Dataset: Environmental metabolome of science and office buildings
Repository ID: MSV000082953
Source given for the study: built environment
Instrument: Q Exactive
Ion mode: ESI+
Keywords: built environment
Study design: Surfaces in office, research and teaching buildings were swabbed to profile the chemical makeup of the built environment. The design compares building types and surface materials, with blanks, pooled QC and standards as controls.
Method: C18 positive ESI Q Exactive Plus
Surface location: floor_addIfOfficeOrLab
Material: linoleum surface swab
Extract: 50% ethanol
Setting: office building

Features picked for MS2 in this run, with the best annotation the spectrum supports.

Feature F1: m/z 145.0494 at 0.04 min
strong (>30%): 99.0440 [C5H7O2+] 85.0283 [C4H5O2+] 145.0495 [C6H9O4+ precursor] 83.0126 [C4H3O2+] 127.0388 [C6H7O3+] 69.0335 [C4H5O+] 71.0491 [C4H7O+] 81.0334 [C5H5O+]
medium (5-30%): 83.0490 [C5H7O+] 101.0233 [C4H5O3+] 97.0282 [C5H5O2+] 57.0338 [C3H5O+] 121.9660 71.0127 [C3H3O2+] 55.0181 [C3H3O+] 109.0282 [C6H5O2+] 122.0191 60.0446 53.0389 [C4H5+] 55.0545 [C4H7+] 73.0285 [C3H5O2+] 126.0549
Ion formula C6H9O4+; adduct and structure open.

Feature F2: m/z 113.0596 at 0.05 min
strong (>30%): 113.0595 [C6H9O2+ precursor] 69.0335 [C4H5O+]
medium (5-30%): 67.0543 [C5H7+] 72.9370 90.9476 95.0490 [C6H7O+] 57.0337 [C3H5O+] 71.0491 [C4H7O+] 67.0179 [C4H3O+] 95.0854 95.0126
weak (<5%): 85.0283 [C4H5O2+] 96.0806 86.0599 69.0698 [C5H9+] 79.0541 85.0646 [C5H9O+] 70.0526 108.9582 68.0495 70.0651 53.0025
Ion formula C6H9O2+; adduct and structure open.
Ranked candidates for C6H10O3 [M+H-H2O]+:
(Hydroxyethyl)methacrylate, C=C(C)C(=O)OCCO 0.14
other 0.86

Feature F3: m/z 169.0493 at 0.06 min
strong (>30%): 141.0544 [C7H9O3+] 169.0493 [C8H9O4+ precursor] 109.0283 [C6H5O2+]
medium (5-30%): 126.0310 [C6H6O3+•] 111.0439 [C6H7O2+] 95.0854 154.0259 123.0802 81.0698 [C6H9+] 81.0334 [C5H5O+] 127.0391 [C6H7O3+] 109.0647
weak (<5%): 125.0597 [C7H9O2+] 151.0751 109.1010 142.0580 72.0443 67.0542 85.0283 95.0490 69.0335 71.0491
Ion formula C8H9O4+; adduct and structure open.

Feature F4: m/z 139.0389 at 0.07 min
strong (>30%): 111.0439 [C6H7O2+] 139.0388 [C7H7O3+ precursor]
medium (5-30%): 65.0387 [C5H5+] 83.0490 [C5H7O+] 97.0647 93.0698 121.0283 [C7H5O2+] 116.9720 68.9971 [C3HO2+] 95.0491 [C6H7O+] 121.0395 55.0545 [C4H7+] 112.0473 111.0802
weak (<5%): 81.0334 [C5H5O+] 111.9682 55.0181 [C3H3O+] 67.0543 [C5H7+] 121.0646 97.0284 79.0543 69.0335
Ion formula C7H7O3+; adduct and structure open.

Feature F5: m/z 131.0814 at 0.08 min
strong (>30%): 131.0811 [C5H11N2O2+ precursor] 85.0759 [C4H9N2+] 90.0548 [C3H8NO2+] 103.0542
medium (5-30%): 88.0041 85.0283 [C4H5O2+] 114.0549 [C5H8NO2+] 97.0095 86.0599 [C4H8NO+] 57.0337 [C3H5O+] 87.0440 [C4H7O2+] 95.0855 69.0700 67.0543 113.0233 59.0493 [C3H7O+] 113.0705 [C5H9N2O+] 86.0961 71.0490 [C4H7O+] 89.0595 [C4H9O2+] 84.0440 [C4H6NO+] 70.0650 [C4H8N+]
Ion formula C5H11N2O2+; adduct and structure open.

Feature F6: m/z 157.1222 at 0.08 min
strong (>30%): 69.0699 [C5H9+] 83.0854 [C6H11+] 55.0545 [C4H7+] 97.0647 [C6H9O+] 111.0804 [C7H11O+] 93.0698 [C7H9+] 97.1011 [C7H13+] 139.0752 111.0440 125.0024 97.0284 83.0490 [C5H7O+] 95.0855 [C7H11+] 115.9640 139.1116 [C9H15O+] 157.1221 [C9H17O2+ precursor]
medium (5-30%): 81.0699 [C6H9+] 69.0336 [C4H5O+] 71.0491 [C4H7O+] 57.0701 [C4H9+] 121.1012 [C9H13+] 125.0231
C9H17O2+; most likely C9H16O2 as [M+H]+. No structure assigned.
Ranked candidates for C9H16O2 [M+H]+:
Hept-trans-2-en-1-yl acetate, CCCCC=CCOC(C)=O 0.07
hex-2-en-1-yl propanoate, CCCC=CCOC(=O)CC 0.06
Delta-nonalactone, CCCCC1CCCC(=O)O1 0.04
Allyl hexanoate, C=CCOC(=O)CCCCC 0.03
other 0.80

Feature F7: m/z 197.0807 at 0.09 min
strong (>30%): 151.0389 [C8H7O3+] 137.0595 [C8H9O2+] 95.0854 [C7H11+] 197.0804 [C10H13O4+ precursor] 179.0701 [C10H11O3+] 109.0648 [C7H9O+] 125.0596 [C7H9O2+] 81.0698 [C6H9+] 95.0490 [C6H7O+] 109.1011 [C8H13+] 151.0753 [C9H11O2+]
medium (5-30%): 179.1065 73.0284 [C3H5O2+] 71.0491 [C4H7O+] 165.0544 [C9H9O3+] 137.0958 99.0440 [C5H7O2+] 67.0543 [C5H7+] 57.0702 [C4H9+] 107.0853 [C8H11+] 133.1009 151.1115
C10H13O4+; most likely C10H12O4 as [M+H]+. No structure assigned.

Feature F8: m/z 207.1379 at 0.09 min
strong (>30%): 207.1376 [C13H19O2+ precursor] 149.0958 [C10H13O+] 137.0960 [C9H13O+] 123.0802 [C8H11O+] 95.0855 [C7H11+] 189.1270 [C13H17O+] 161.0594 71.0492 [C4H7O+] 147.1166 [C11H15+] 165.1272 [C11H17O+]
medium (5-30%): 109.0647 [C7H9O+] 107.0854 [C8H11+] 161.1325 [C12H17+] 119.0854 [C9H11+] 189.0908 95.0490 [C6H7O+] 81.0699 [C6H9+] 109.1009 [C8H13+] 105.0697 [C8H9+] 147.0804 [C10H11O+] 69.0336 [C4H5O+] 161.0955 [C11H13O+]
Ion formula C13H19O2+; adduct and structure open.

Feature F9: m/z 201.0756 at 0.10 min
strong (>30%): 169.0494 [C8H9O4+] 141.0181 [C6H5O4+]
medium (5-30%): 141.0547 [C7H9O3+] 113.0231 [C5H5O3+] 177.9561 81.0698 [C6H9+] 187.0238 155.9745 95.0855 [C7H11+] 57.0701 [C4H9+] 183.0653 [C9H11O4+] 85.0284 [C4H5O2+] 114.0550 71.0490 [C4H7O+] 113.0597 [C6H9O2+] 99.0440 [C5H7O2+] 95.0490 [C6H7O+] 157.0493 [C7H9O4+] 143.0333 [C6H7O4+] 57.0338 [C3H5O+] 155.0713 123.0803 [C8H11O+]
Ion formula C9H13O5+; adduct and structure open.

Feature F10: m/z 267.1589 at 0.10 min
strong (>30%): 73.0284 [C3H5O2+] 89.0596 209.1169 [C12H17O3+] 99.0439 [C5H7O2+] 57.0701 [C4H9+] 81.0698 [C6H9+] 95.0855 [C7H11+] 133.0857 109.1012 [C8H13+]
medium (5-30%): 149.0961 [C10H13O+] 172.9772 93.0700 [C7H9+] 71.0856 [C5H11+] 231.1381 [C15H19O2+] 67.0543 [C5H7+] 135.0805 [C9H11O+] 69.0700 [C5H9+] 191.1065 [C12H15O2+] 147.1170 [C11H15+] 55.0546 [C4H7+] 249.1483 [C15H21O3+] 97.1011 [C7H13+]
Ion formula C15H23O4+; adduct and structure open.

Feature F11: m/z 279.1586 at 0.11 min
strong (>30%): 149.0231 [C8H5O3+]
medium (5-30%): 225.0903 167.0333 [C8H7O4+] 57.0701 [C4H9+] 71.0856 [C5H11+] 211.0759 237.0916 150.0265
weak (<5%): 87.0441 81.0698 95.0856 59.0494 135.0805 121.1010 107.0491
C16H23O4+; most likely C16H22O4 as [M+H]+. No structure assigned.
Ranked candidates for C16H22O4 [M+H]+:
2-O-pentan-2-yl 1-O-propyl benzene-1,2-dicarboxylate, CCCOC(=O)c1ccccc1C(=O)OC(C)CCC 0.04
Dibutyl phthalate, CCCCOC(=O)c1ccccc1C(=O)OCCCC 0.04
Diisobutyl phthalate, CC(C)COC(=O)c1ccccc1C(=O)OCC(C)C 0.03
other 0.89

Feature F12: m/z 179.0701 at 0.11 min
strong (>30%): 105.0334 [C7H5O+] 147.0438 [C9H7O2+] 137.0820 179.0696 [C10H11O3+ precursor] 119.0490 [C8H7O+] 73.0284 [C3H5O2+]
medium (5-30%): 161.0595 [C10H9O2+] 55.0181 [C3H3O+] 151.0751 [C9H11O2+] 95.0602 133.0647 [C9H9O+] 137.0598 [C8H9O2+] 91.0541 [C7H7+] 105.0698 [C8H9+] 133.1011 85.0283 [C4H5O2+] 161.0958 115.0388 [C5H7O3+] 95.0856 [C7H11+] 123.0438 [C7H7O2+] 109.1011 151.0389 [C8H7O3+]
Ion formula C10H11O3+; adduct and structure open.

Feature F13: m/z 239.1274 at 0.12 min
strong (>30%): 89.0596 [C4H9O2+] 133.0858 [C6H13O3+] 95.0854 [C7H11+] 57.0701 [C4H9+]
medium (5-30%): 144.9825 126.9715 153.0909 [C9H13O2+] 81.0699 [C6H9+] 109.1011 [C8H13+] 221.1174 [C13H17O3+] 99.0441 [C5H7O2+] 95.0492 [C6H7O+] 67.0543 [C5H7+] 71.0855 [C5H11+] 239.1262 [C13H19O4+ precursor] 179.1061 [C11H15O2+] 83.0854 [C6H11+] 69.0698 [C5H9+] 137.0594 [C8H9O2+] 123.1165 [C9H15+] 119.0852 [C9H11+] 109.0647 [C7H9O+]
C13H19O4+; most likely C13H18O4 as [M+H]+. No structure assigned.

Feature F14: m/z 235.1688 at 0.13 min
strong (>30%): 235.1689 [C15H23O2+ precursor]
medium (5-30%): 179.1061 [C11H15O2+] 57.0701 [C4H9+] 211.9398 217.1945 133.1009 [C10H13+] 95.0853 [C7H11+] 109.1009 [C8H13+] 113.9633 81.0697 [C6H9+] 175.1116 [C12H15O+]
weak (<5%): 175.0752 193.9293 101.0593 [C5H9O2+] 147.0802 [C10H11O+] 135.0802 [C9H11O+] 161.0957 [C11H13O+] 217.1205 147.1160 [C11H15+] 188.9253 189.0909 103.0391
Ion formula C15H23O2+; adduct and structure open.

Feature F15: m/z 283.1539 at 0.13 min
strong (>30%): 89.0596 [C4H9O2+] 95.0852 [C7H11+] 133.0858 [C6H13O3+] 69.0701 [C5H9+] 99.0438 [C5H7O2+] 83.0854 [C6H11+] 57.0701 [C4H9+] 265.1435 [C15H21O4+] 107.0491 [C7H7O+] 71.0854 [C5H11+] 97.1010 [C7H13+] 188.9240
medium (5-30%): 81.0698 [C6H9+] 93.0698 [C7H9+] 223.1324 [C13H19O3+] 85.1012 [C6H13+] 95.0493 [C6H7O+] 107.0855 [C8H11+] 97.0646 [C6H9O+] 109.1008 [C8H13+] 135.1166 [C10H15+] 121.1009 [C9H13+]
Ion formula C15H23O5+; adduct and structure open.

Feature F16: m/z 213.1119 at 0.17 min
strong (>30%): 69.0699 [C5H9+] 88.0756 153.0909 [C9H13O2+] 167.0699 [C9H11O3+] 95.0855 [C7H11+] 83.0854 [C6H11+] 97.1010 [C7H13+] 153.0545 [C8H9O3+] 57.0701 [C4H9+] 125.0596 [C7H9O2+] 195.1011 [C11H15O3+] 71.0855 [C5H11+] 81.0699 [C6H9+] 55.0544 [C4H7+] 125.0231 [C6H5O3+] 107.0489 [C7H7O+] 107.0852 [C8H11+] 121.1009 [C9H13+] 71.0492 [C4H7O+] 135.0801 [C9H11O+] 185.0807 [C9H13O4+] 93.0699 [C7H9+]
C11H17O4+; most likely C11H16O4 as [M+H]+. No structure assigned.

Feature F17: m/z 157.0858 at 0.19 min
strong (>30%): 69.0699 [C5H9+] 97.0647 [C6H9O+] 55.0545 [C4H7+] 83.0854 [C6H11+] 125.0024 139.0753 [C8H11O2+] 111.0804 [C7H11O+] 93.0698 [C7H9+] 97.1011 111.0440 [C6H7O2+] 97.0284 [C5H5O2+] 83.0491 [C5H7O+] 139.1116 95.0855 [C7H11+] 115.9640 121.1011
medium (5-30%): 81.0698 [C6H9+] 69.0335 [C4H5O+] 79.0542 [C6H7+] 133.9746 57.0701 [C4H9+] 139.0389
Formula only (level 4): ion C8H13O3+; adduct uncertain.

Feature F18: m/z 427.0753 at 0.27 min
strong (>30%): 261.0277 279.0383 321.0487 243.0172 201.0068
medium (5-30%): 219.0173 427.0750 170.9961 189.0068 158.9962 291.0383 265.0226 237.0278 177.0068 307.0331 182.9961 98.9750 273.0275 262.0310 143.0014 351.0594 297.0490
No confident match or formula.

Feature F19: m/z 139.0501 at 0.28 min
strong (>30%): 139.0500 [C6H7N2O2+ precursor] 121.0395 [C6H5N2O+]
medium (5-30%): 95.0602 [C5H7N2+] 56.9650
weak (<5%): 122.0430 93.0446 [C5H5N2+] 74.0963
Putatively Urocanic acid (C6H6N2O2, [M+H]+): O=C(O)C=Cc1c[nH]cn1

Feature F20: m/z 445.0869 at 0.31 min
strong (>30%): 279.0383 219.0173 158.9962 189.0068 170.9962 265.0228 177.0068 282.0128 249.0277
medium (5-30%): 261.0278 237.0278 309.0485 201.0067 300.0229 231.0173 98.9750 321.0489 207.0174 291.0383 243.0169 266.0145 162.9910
No annotation.

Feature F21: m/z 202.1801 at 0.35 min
strong (>30%): 202.1798 [C11H24NO2+ precursor] 102.0912 [C5H12NO+]
medium (5-30%): 62.0602 [C2H8NO+]
weak (<5%): 85.0646 [C5H9O+] 123.1165 [C9H15+] 146.1173 [C7H16NO2+] 197.9913 101.9498 57.0700 103.0944 171.0626 81.0697 [C6H9+]
C11H23NO2, seen as [M+H]+. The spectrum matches 4-Hydroxy-1-(2-hydroxyethyl)-2,2,6,6-tetramethylpiperidine, CC1(C)CC(O)CC(C)(C)N1CCO (MSI level 2).

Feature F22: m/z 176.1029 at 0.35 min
strong (>30%): 159.0761 [C6H11N2O3+] 113.0708 [C5H9N2O+] 70.0651 [C4H8N+]
medium (5-30%): 115.0864 [C5H11N2O+] 116.0704 [C5H10NO2+ (piece *CCCC(N)C(=O)O)] 72.0807 114.0548 [C5H8NO2+] 84.9596 130.0861 87.0439
weak (<5%): 160.0799 60.0558 176.1035 [C6H14N3O3+ precursor] 130.0972 84.0443 97.0648 141.0905 89.0596 141.0652 [C6H9N2O2+] 112.0757
C6H13N3O3, seen as [M+H]+. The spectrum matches Citrulline, NC(=O)NCCCC(N)C(=O)O (MSI level 2). A positional isomer or stereoisomer could give the same spectrum.

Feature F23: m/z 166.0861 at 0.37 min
strong (>30%): 120.0806 [C8H10N+]
medium (5-30%): 166.0857 [C9H12NO2+ precursor] 84.9595 123.0438 121.0839
weak (<5%): 105.0334 118.0861 131.0489 [C9H7O+] 109.0283 102.9701 100.0230 149.0598 [C9H9O2+] 103.0540 [C8H7+] 107.0490 [C7H7O+]
[M+H]+ of C9H11NO2. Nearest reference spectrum Phenylalanine, NC(Cc1ccccc1)C(=O)O; the fit is partial, so an isomer is as likely.

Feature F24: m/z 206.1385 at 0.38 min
strong (>30%): 76.0756 [C3H10NO+] 206.1382 [C9H20NO4+ precursor] 188.1279 [C9H18NO3+]
medium (5-30%): 102.0549 [C4H8NO2+] 170.1173 [C9H16NO2+] 58.0653 [C3H8N+] 74.0236 [C2H4NO2+] 160.0601 162.1023 87.0440 146.0445 142.0496 103.0752 [C5H11O2+]
weak (<5%): 101.0596 95.0602 60.0446 69.0699 [C5H9+] 85.0647 [C5H9O+] 95.0491 [C6H7O+] 178.9995 120.0806 171.0650
Tentative: Dexpanthenol (C9H19NO4, [M+H]+), C(CO)CNC(=O)C(O)C(C)(C)CO, or a close isomer.

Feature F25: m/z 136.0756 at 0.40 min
strong (>30%): 136.0755 [C8H10NO+ precursor] 91.0541 [C7H7+] 71.0491 [C4H7O+] 119.0490 [C8H7O+]
medium (5-30%): 122.0190 109.0647 [C7H9O+] 119.0700 83.0490 [C5H7O+] 81.0698 [C6H9+] 113.0187
weak (<5%): 79.0542 [C6H7+] 55.0545 [C4H7+] 95.0489 [C6H7O+] 101.0596 122.0358 108.0445 [C6H6NO+] 118.0650 [C8H8N+] 89.0596 107.0852 92.0575 107.0490 [C7H7O+] 93.0697 [C7H9+]
Ion formula C8H10NO+; adduct and structure open.
